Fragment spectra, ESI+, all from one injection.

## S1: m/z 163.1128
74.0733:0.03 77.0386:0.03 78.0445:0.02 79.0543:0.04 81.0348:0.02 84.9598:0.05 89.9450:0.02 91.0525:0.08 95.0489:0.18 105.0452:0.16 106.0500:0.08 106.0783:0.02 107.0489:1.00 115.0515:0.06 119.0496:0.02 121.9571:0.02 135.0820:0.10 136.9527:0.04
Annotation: Composition C11H15O+; not identified further. Confidence 1.00. Retention time: 184 s.

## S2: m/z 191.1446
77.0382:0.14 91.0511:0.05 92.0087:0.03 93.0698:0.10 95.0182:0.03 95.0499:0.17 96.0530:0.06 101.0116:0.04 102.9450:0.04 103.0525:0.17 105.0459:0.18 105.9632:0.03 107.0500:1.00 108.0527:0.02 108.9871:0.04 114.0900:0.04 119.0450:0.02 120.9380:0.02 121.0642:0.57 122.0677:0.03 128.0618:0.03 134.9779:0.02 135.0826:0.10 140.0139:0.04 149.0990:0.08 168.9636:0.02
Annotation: Composition C13H19O+; not identified further. Confidence 1.00. Retention time: 209 s.

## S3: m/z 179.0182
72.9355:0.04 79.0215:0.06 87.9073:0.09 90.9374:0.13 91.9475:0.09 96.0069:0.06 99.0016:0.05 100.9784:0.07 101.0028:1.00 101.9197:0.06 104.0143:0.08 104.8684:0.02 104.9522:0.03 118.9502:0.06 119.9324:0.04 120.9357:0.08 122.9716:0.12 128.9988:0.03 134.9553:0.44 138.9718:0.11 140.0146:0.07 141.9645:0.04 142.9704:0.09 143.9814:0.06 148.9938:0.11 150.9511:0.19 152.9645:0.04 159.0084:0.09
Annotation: Composition C4H12NaO2S2+; not identified further. Another ion of the same compound would help confirm this. Confidence 0.94. Retention time: 501 s.

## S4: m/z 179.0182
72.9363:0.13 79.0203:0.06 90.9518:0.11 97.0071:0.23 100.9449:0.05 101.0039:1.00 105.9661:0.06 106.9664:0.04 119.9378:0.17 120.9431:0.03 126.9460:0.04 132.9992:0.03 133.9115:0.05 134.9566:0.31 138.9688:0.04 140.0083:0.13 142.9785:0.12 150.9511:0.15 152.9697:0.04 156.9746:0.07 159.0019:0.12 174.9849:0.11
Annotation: Composition C4H12NaO2S2+; not identified further. Another ion of the same compound would help confirm this. Confidence 0.95. Retention time: 508 s.

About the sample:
Mass spectrometer: Maxis II HD Bruker q-TOF
Study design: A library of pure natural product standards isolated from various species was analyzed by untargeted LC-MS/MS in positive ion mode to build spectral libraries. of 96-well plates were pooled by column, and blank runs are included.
Run details: run type: standard
Title: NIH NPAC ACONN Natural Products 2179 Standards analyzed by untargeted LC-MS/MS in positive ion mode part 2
